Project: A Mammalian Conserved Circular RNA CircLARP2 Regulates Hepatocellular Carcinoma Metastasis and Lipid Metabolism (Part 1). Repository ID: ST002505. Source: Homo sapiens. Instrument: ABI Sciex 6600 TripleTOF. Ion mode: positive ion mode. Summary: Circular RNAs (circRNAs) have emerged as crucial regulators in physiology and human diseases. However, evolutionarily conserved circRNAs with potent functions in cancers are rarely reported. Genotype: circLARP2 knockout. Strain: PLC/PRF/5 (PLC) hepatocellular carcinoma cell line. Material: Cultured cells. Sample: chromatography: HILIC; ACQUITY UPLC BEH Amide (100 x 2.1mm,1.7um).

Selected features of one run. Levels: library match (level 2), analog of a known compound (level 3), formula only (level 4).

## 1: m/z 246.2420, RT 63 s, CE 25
1. [88.0759 0.7]
2. [106.0864 0.9]
3. [228.2315 1.7] <C14H30NO+ (loss of H2O)>
4. [246.2421 100.0] <C14H32NO2+ (precursor)>
Identity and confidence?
Ion formula C14H32NO2+; adduct and structure open. Class: Fatty Acyls. (p = 1.00)

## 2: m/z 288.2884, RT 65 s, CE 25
1. [85.1016 0.7] <C6H13+>
2. [88.0760 1.7]
3. [90.9769 3.5]
4. [106.0864 8.3]
5. [220.9342 1.8]
6. [226.2524 1.1] <C15H32N+ (loss of C2H6O2)>
7. [288.2888 100.0] <C17H38NO2+ (precursor)>
Identity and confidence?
Ion formula C17H38NO2+; adduct and structure open. (p = 1.00)

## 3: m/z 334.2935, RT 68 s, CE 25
1. [86.0605 1.0] <C4H8NO+>
2. [104.0709 0.6] <C4H10NO2+>
3. [166.1070 2.1] <C6H16NO4+>
4. [242.2473 7.3] <C15H32NO+ (loss of C3H8O3)>
5. [286.2735 2.6] <C17H36NO2+ (loss of CH4O2)>
6. [316.2845 0.7] <C18H38NO3+ (loss of H2O)>
7. [334.2939 100.0] <C18H40NO4+ (precursor)>
What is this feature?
Likely formula C18H39NO4 ([M+H]+, ion C18H40NO4+). Class: Organonitrogen compounds. (p = 0.92).
Possible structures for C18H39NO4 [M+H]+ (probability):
  12% CCCCCCCCCCCC[N+]([O-])(CCO)CCOCCO (in silico)
  11% 3-[2,3-dihydroxypropyl(dodecyl)amino]propane-1,2-diol, CCCCCCCCCCCCN(CC(O)CO)CC(O)CO
  77% not listed

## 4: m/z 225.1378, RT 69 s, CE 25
1. [166.0649 3.8] <C12H8N+ (loss of C3H9N)>
2. [182.0838 1.4]
3. [183.0913 15.9] <C12H11N2+ (loss of C3H6)>
4. [225.1380 100.0] <C15H17N2+ (precursor)>
What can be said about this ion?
Likely formula C15H16N2 ([M+H]+, ion C15H17N2+). (p = 0.99)

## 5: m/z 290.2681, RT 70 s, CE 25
1. [118.0862 0.7] <C5H12NO2+>
2. [122.0812 3.1] <C4H12NO3+>
3. [242.2474 9.0] <C15H32NO+ (loss of CH4O2)>
4. [272.2579 0.8] <C16H34NO2+ (loss of H2O)>
5. [290.2679 100.0] <C16H36NO3+ (precursor)>
Identity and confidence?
Ion formula C16H36NO3+; adduct and structure open. (p = 0.99)

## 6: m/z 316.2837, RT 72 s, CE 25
1. [87.0444 19.4] <C4H7O2+>
2. [91.0544 1.5] <C7H7+>
3. [230.2474 2.4] <C14H32NO+ (loss of C4H6O2)>
4. [232.9276 1.9]
5. [250.9394 1.1]
6. [254.2479 1.0] <C16H32NO+ (loss of C2H6O2)>
7. [256.2628 22.2] <C16H34NO+ (loss of C2H4O2)>
8. [298.2740 1.1] <C18H36NO2+ (loss of H2O)>
9. [316.2841 100.0] <C18H38NO3+ (precursor)>
What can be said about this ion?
Ion formula C18H38NO3+; adduct and structure open. (p = 1.00)

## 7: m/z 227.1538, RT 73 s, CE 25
1. [84.9601 13.2]
2. [90.9769 38.0]
3. [125.9861 6.7]
4. [143.9965 9.8]
5. [158.9638 5.7]
6. [184.0991 100.0] <C12H12N2+•>
7. [185.1074 9.9] <C12H13N2+ (loss of C3H6)>
8. [186.2211 4.0]
9. [227.1520 32.4] <C15H19N2+ (precursor)>
Annotation?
C15H18N2, seen as [M+H]+; assigned to N-Isopropyl-N-phenyl-p-phenylenediamine, CC(C)Nc1ccc(Nc2ccccc2)cc1. Class: Organonitrogen compounds. (p = 0.95).
Possible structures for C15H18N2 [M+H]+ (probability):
  95% N-Isopropyl-N-phenyl-p-phenylenediamine, CC(C)Nc1ccc(Nc2ccccc2)cc1
  5% not listed

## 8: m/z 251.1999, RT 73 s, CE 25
1. [81.0703 9.7] <C6H9+>
2. [95.0858 11.2] <C7H11+>
3. [109.1013 8.3] <C8H13+>
4. [121.1011 12.1] <C9H13+>
5. [133.1010 10.5] <C10H13+>
6. [135.0803 9.8] <C9H11O+>
7. [135.1165 8.9] <C10H15+>
8. [215.1790 22.5] <C16H23+ (loss of 2 H2O)>
9. [233.1894 25.1] <C16H25O+ (loss of H2O)>
10. [251.2003 100.0] <C16H27O2+ (precursor)>
Annotation?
Ion formula C16H27O2+; adduct and structure open. (p = 1.00)

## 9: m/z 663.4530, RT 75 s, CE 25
1. [439.2029 17.8] <C26H32O4P+>
2. [495.2647 100.0] <C30H40O4P+>
3. [551.3270 72.9] <C34H48O4P+>
4. [607.3896 45.1] <C38H56O4P+ (loss of C4H8)>
5. [663.4535 12.4] <C42H64O4P+ (precursor)>
Which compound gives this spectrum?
Putatively Tris(2,4-di-tert-butylphenyl)phosphate (C42H63O4P, [M+H]+): CC(C)(C)c1ccc(OP(=O)(Oc2ccc(C(C)(C)C)cc2C(C)(C)C)Oc2ccc(C(C)(C)C)cc2C(C)(C)C)c(C(C)(C)C)c1 No standard was run, so an isomer is possible. Class: Organic acids and derivatives > Organic phosphoric acids and derivatives.

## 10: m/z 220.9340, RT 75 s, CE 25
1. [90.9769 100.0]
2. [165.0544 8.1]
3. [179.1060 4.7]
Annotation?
Not annotated.

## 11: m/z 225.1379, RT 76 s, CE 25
1. [102.1280 1.1]
2. [166.0649 3.9] <C12H8N+ (loss of C3H9N)>
3. [182.0835 1.3]
4. [183.0049 0.7]
5. [183.0913 15.8] <C12H11N2+ (loss of C3H6)>
6. [225.1379 100.0] <C15H17N2+ (precursor)>
Best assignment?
Ion formula C15H17N2+; adduct and structure open. (p = 1.00)

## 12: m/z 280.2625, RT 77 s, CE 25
1. [81.0703 12.5] <C6H9+>
2. [83.0859 9.4] <C6H11+>
3. [95.0857 15.6] <C7H11+>
4. [97.1013 8.3] <C7H13+>
5. [109.1013 12.4] <C8H13+>
6. [121.1011 6.3] <C9H13+>
7. [123.1168 8.5] <C9H15+>
8. [245.2259 33.0] <C18H29+ (loss of H2O + NH3)>
9. [263.2363 37.7] <C18H31O+ (loss of NH3)>
10. [280.2626 100.0] <C18H34NO+ (precursor)>
Which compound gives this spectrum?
Ion formula C18H34NO+; adduct and structure open. (p = 0.95)

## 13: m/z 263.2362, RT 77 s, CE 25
1. [81.0703 16.3] <C6H9+>
2. [95.0858 20.1] <C7H11+>
3. [109.1013 16.1] <C8H13+>
4. [121.1012 6.6] <C9H13+>
5. [123.1167 10.6] <C9H15+>
6. [133.1011 6.2] <C10H13+>
7. [135.1168 6.0] <C10H15+>
8. [147.1164 5.4] <C11H15+>
9. [245.2259 25.6] <C18H29+ (loss of H2O)>
10. [263.2363 100.0] <C18H31O+ (precursor)>
What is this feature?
Ion formula C18H31O+; adduct and structure open. Class: Fatty Acyls. (p = 1.00)

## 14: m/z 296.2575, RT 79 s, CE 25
1. [81.0703 17.5] <C6H9+>
2. [95.0857 18.3] <C7H11+>
3. [109.1012 19.3] <C8H13+>
4. [127.1116 40.8] <C8H15O+>
5. [135.1166 17.4] <C10H15+>
6. [141.1270 15.6] <C9H17O+>
7. [232.9277 15.2]
8. [261.2208 24.4] <C18H29O+ (loss of H2O + NH3)>
9. [279.2312 100.0] <C18H31O2+ (loss of NH3)>
10. [296.2581 47.5] <C18H34NO2+ (precursor)>
Which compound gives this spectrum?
Ion formula C18H34NO2+; adduct and structure open. (p = 0.98)

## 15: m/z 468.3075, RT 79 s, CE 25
1. [184.0728 100.0] <C5H15NO4P+>
2. [468.3047 4.9] <C22H47NO7P+ (precursor)>
Best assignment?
[M+H]+ of LPC 14:0, C22H46NO7P (rule-based lipid annotation). The spectrum gives chain length, not branching or attachment site.

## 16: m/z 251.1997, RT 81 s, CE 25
1. [81.0703 10.6] <C6H9+>
2. [95.0858 14.9] <C7H11+>
3. [121.1012 13.2] <C9H13+>
4. [127.1117 9.0] <C8H15O+>
5. [133.1010 10.0] <C10H13+>
6. [135.0801 10.7] <C9H11O+>
7. [135.1165 10.2] <C10H15+>
8. [215.1791 21.7] <C16H23+ (loss of 2 H2O)>
9. [233.1894 22.5] <C16H25O+ (loss of H2O)>
10. [251.2004 100.0] <C16H27O2+ (precursor)>
Which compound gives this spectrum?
Ion formula C16H27O2+; adduct and structure open. (p = 1.00)

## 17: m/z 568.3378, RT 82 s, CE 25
1. [104.1071 14.3] <C5H14NO+>
2. [184.0728 100.0] <C5H15NO4P+>
3. [568.3382 8.0] <C30H51NO7P+ (precursor)>
Annotation?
[M+H]+ of LPC 22:6, C30H50NO7P (rule-based lipid annotation).

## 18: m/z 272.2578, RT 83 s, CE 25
1. [90.9769 5.9]
2. [224.2368 4.1] <C15H30N+ (loss of CH4O2)>
3. [254.2473 100.0] <C16H32NO+ (loss of H2O)>
4. [272.2582 64.9] <C16H34NO2+ (precursor)>
What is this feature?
Ion formula C16H34NO2+; adduct and structure open. (p = 0.99).
Possible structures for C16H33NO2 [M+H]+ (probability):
  15% 3-dehydrohexadecasphinganine, CCCCCCCCCCCCCC(=O)C(N)CO
  3% 2-amino-2-hydroxyhexadecan-3-one, CCCCCCCCCCCCCC(=O)C(C)(N)O
  82% not listed

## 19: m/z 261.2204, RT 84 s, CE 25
1. [81.0703 5.8] <C6H9+>
2. [90.9770 15.1]
3. [93.0701 6.4] <C7H9+>
4. [107.0858 7.7] <C8H11+>
5. [121.1010 10.7] <C9H13+>
6. [135.1167 10.7] <C10H15+>
7. [149.1319 7.7] <C11H17+>
8. [163.1480 6.5] <C12H19+ (loss of C6H10O)>
9. [243.2102 19.1] <C18H27+ (loss of H2O)>
10. [261.2206 100.0] <C18H29O+ (precursor)>
Which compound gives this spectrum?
Ion formula C18H29O+; adduct and structure open. (p = 1.00)

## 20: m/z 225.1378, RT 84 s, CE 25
1. [90.9769 1.3]
2. [95.0858 1.1] <C7H11+>
3. [109.1013 1.1] <C8H13+>
4. [161.9693 1.2]
5. [166.0649 3.6] <C12H8N+ (loss of C3H9N)>
6. [182.0833 1.2]
7. [183.0912 14.6] <C12H11N2+ (loss of C3H6)>
8. [183.9882 1.0]
9. [207.1388 0.7]
10. [225.1380 100.0] <C15H17N2+ (precursor)>
Identity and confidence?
Ion formula C15H17N2+; adduct and structure open. (p = 0.95)

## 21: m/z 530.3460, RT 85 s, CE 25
1. [85.0652 5.2] <C5H9O+>
2. [111.0804 5.2] <C7H11O+>
3. [133.1010 100.0] <C10H13+>
4. [149.0958 22.1] <C10H13O+>
5. [153.0908 9.0] <C9H13O2+>
6. [171.1012 25.2] <C9H15O3+>
7. [189.1118 26.6] <C9H17O4+>
8. [485.2887 5.4] <C29H41O6+ (loss of C2H7N)>
What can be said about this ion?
Ion formula C31H48NO6+; adduct and structure open. Class: Benzene and substituted derivatives. (p = 0.97)

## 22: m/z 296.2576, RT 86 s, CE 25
1. [81.0702 26.7] <C6H9+>
2. [95.0857 33.4] <C7H11+>
3. [109.1012 27.3] <C8H13+>
4. [121.1011 22.0] <C9H13+>
5. [135.1166 23.2] <C10H15+>
6. [233.2259 22.9] <C17H29+ (loss of CH5NO2)>
7. [243.2102 24.1] <C18H27+ (loss of 2 H2O + NH3)>
8. [261.2208 53.3] <C18H29O+ (loss of H2O + NH3)>
9. [279.2312 100.0] <C18H31O2+ (loss of NH3)>
10. [296.2585 49.6] <C18H34NO2+ (precursor)>
What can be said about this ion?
Ion formula C18H34NO2+; adduct and structure open. (p = 1.00)

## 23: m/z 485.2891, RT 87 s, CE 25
1. [91.0545 5.3] <C7H7+>
2. [133.1009 100.0] <C10H13+>
Best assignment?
Level 3: C29H40O6 | [M+H]+ | CCCc1ccc(C2OC(C(O)CO)C3OC(c4ccc(CCC)cc4)OC(CCC)C3O2)cc1 or isomer. Class: Benzenoids / Benzene and substituted derivatives.

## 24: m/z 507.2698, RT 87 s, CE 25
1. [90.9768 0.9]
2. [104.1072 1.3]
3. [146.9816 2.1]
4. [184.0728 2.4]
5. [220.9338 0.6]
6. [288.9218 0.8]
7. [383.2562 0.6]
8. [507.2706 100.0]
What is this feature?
No confident match or formula.

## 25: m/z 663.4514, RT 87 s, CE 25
1. [439.2024 17.8] <C26H32O4P+>
2. [495.2648 100.0] <C30H40O4P+>
3. [551.3272 74.1] <C34H48O4P+>
4. [607.3897 42.7] <C38H56O4P+ (loss of C4H8)>
5. [663.4528 12.3] <C42H64O4P+ (precursor)>
Which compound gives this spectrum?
[M+H]+ of Tris(2,4-di-tert-butylphenyl)phosphate (C42H63O4P); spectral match. CC(C)(C)c1ccc(OP(=O)(Oc2ccc(C(C)(C)C)cc2C(C)(C)C)Oc2ccc(C(C)(C)C)cc2C(C)(C)C)c(C(C)(C)C)c1 A positional isomer or stereoisomer could give the same spectrum. (Organic acids and derivatives / Organic phosphoric acids and derivatives)

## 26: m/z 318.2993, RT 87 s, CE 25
1. [120.0035 0.7]
2. [122.0810 2.0] <C4H12NO3+>
3. [256.2630 4.5] <C16H34NO+ (loss of C2H6O2)>
4. [270.2785 6.7] <C17H36NO+ (loss of CH4O2)>
5. [300.2891 1.5] <C18H38NO2+ (loss of H2O)>
6. [318.3002 100.0] <C18H40NO3+ (precursor)>
Annotation?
Ion formula C18H40NO3+; adduct and structure open. (p = 0.99)

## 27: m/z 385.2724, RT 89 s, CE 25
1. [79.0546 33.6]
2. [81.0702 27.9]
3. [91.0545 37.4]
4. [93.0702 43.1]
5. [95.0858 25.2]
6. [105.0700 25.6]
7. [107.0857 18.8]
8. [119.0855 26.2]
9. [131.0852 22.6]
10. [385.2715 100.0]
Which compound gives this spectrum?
Unknown.

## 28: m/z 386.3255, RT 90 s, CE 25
1. [79.0546 4.0] <C6H7+>
2. [81.0703 3.3] <C6H9+>
3. [85.0287 49.8] <C4H5O2+>
4. [91.0543 3.1] <C7H7+>
5. [93.0700 5.1] <C7H9+>
6. [95.0860 3.6] <C7H11+>
7. [105.0697 3.4] <C8H9+>
8. [119.0856 3.1] <C9H11+>
9. [327.2520 15.5] <C19H35O4+ (loss of C3H9N)>
10. [386.3248 100.0] <C22H44NO4+ (precursor)>
What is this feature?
[M+H]+ of CAR 15:0, C22H43NO4 (rule-based lipid annotation). The spectrum gives chain length, not branching or attachment site.

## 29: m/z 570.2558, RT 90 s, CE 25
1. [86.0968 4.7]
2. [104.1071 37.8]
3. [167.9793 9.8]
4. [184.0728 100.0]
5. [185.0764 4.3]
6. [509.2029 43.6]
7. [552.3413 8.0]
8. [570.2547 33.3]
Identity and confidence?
No confident match or formula.

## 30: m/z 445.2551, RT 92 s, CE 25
1. [90.9766 0.6]
2. [167.1042 1.0] <C8H16NaO2+>
3. [171.0046 1.1]
4. [185.1147 4.6] <C8H18NaO3+>
5. [189.0157 2.3] <C8H6NaO4+>
6. [301.1404 7.5] <C16H22NaO4+>
7. [333.1300 7.6] <C16H22NaO6+>
8. [445.2548 100.0] <C24H38NaO6+ (precursor)>
Best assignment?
Likely formula C24H38O6 ([M+Na]+, ion C24H38NaO6+). (p = 0.99)

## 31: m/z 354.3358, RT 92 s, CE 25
1. [83.0857 0.5] <C6H11+>
2. [88.0760 0.6] <C4H10NO+>
3. [97.1014 0.6] <C7H13+>
4. [103.0755 3.6] <C5H11O2+>
5. [106.0863 0.7] <C4H12NO2+>
6. [336.3257 1.3] <C22H42NO+ (loss of H2O)>
7. [354.3354 100.0] <C22H44NO2+ (precursor)>
Annotation?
Best ion formula, uncertain: C22H44NO2+. (p = 0.66)

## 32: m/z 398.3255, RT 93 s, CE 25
1. [85.0287 70.1] <C4H5O2+>
2. [237.2209 4.1] <C16H29O+>
3. [336.3252 9.5] <C22H42NO+ (loss of CH2O3)>
4. [339.2522 10.2] <C20H35O4+ (loss of C3H9N)>
5. [398.3268 100.0] <C23H44NO4+ (precursor)>
Best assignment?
Level 3: CAR 16:1 | C23H43NO4 | [M+H]+. Double-bond position and branching are not determined.

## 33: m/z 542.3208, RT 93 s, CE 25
1. [86.0968 12.7] <C5H12N+>
2. [89.0600 7.1]
3. [104.1071 74.1] <C5H14NO+>
4. [133.0857 4.9]
5. [146.9814 29.3] <C2H5NaO4P+>
6. [337.2729 11.5] <C21H37O3+>
7. [483.2473 100.0] <C23H41NaO7P+ (loss of C3H9N)>
8. [542.3205 35.9] <C26H50NNaO7P+ (precursor)>
Annotation?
Likely formula C26H50NO7P ([M+Na]+, ion C26H50NNaO7P+). Class: Glycerophospholipids. (p = 0.98)

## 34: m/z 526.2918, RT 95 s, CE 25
1. [81.0703 6.1] <C6H9+>
2. [91.0548 6.9] <C7H7+>
3. [93.0701 9.2] <C7H9+>
4. [95.0859 6.2] <C7H11+>
5. [107.0857 7.3] <C8H11+>
6. [119.0856 7.5] <C9H11+>
7. [131.0860 6.7] <C10H11+>
8. [354.2790 13.1] <C24H36NO+>
9. [385.2728 100.0] <C25H37O3+>
10. [483.2379 9.6]
Best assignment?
Level 3: LPE 22:6 | C27H44NO7P | [M+H]+.

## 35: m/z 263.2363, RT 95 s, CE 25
1. [81.0703 13.5] <C6H9+>
2. [95.0858 18.8] <C7H11+>
3. [109.1012 14.0] <C8H13+>
4. [121.1010 6.1] <C9H13+>
5. [123.1169 9.1] <C9H15+>
6. [133.1009 6.7] <C10H13+>
7. [135.1167 6.0] <C10H15+>
8. [161.1320 6.2] <C12H17+>
9. [245.2259 30.7] <C18H29+ (loss of H2O)>
10. [263.2363 100.0] <C18H31O+ (precursor)>
Best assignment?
Ion formula C18H31O+; adduct and structure open. Class: Fatty Acyls. (p = 1.00)

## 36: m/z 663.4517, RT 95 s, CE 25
1. [439.2029 18.0] <C26H32O4P+>
2. [495.2646 100.0] <C30H40O4P+>
3. [551.3269 74.3] <C34H48O4P+>
4. [607.3894 46.2] <C38H56O4P+ (loss of C4H8)>
5. [663.4524 15.5] <C42H64O4P+ (precursor)>
What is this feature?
C42H63O4P, seen as [M+H]+. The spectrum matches Tris(2,4-di-tert-butylphenyl)phosphate, CC(C)(C)c1ccc(OP(=O)(Oc2ccc(C(C)(C)C)cc2C(C)(C)C)Oc2ccc(C(C)(C)C)cc2C(C)(C)C)c(C(C)(C)C)c1 (MSI level 2). Class: Organic acids and derivatives / Organic phosphoric acids and derivatives.

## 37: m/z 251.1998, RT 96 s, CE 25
1. [81.0702 10.0] <C6H9+>
2. [93.0701 9.7] <C7H9+>
3. [95.0858 10.9] <C7H11+>
4. [121.1013 12.5] <C9H13+>
5. [133.1010 10.6] <C10H13+>
6. [135.0802 11.3] <C9H11O+>
7. [215.1790 24.2] <C16H23+ (loss of 2 H2O)>
8. [228.9646 10.9]
9. [233.1893 25.8] <C16H25O+ (loss of H2O)>
10. [251.2003 100.0] <C16H27O2+ (precursor)>
What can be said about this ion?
Ion formula C16H27O2+; adduct and structure open. (p = 1.00)

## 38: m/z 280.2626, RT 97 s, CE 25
1. [81.0702 18.5] <C6H9+>
2. [83.0859 12.2] <C6H11+>
3. [95.0857 22.7] <C7H11+>
4. [97.1014 10.4] <C7H13+>
5. [109.1013 18.3] <C8H13+>
6. [123.1167 12.3] <C9H15+>
7. [133.1009 9.6] <C10H13+>
8. [245.2259 50.8] <C18H29+ (loss of H2O + NH3)>
9. [263.2364 59.4] <C18H31O+ (loss of NH3)>
10. [280.2625 100.0] <C18H34NO+ (precursor)>
Identity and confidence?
Ion formula C18H34NO+; adduct and structure open. (p = 1.00)
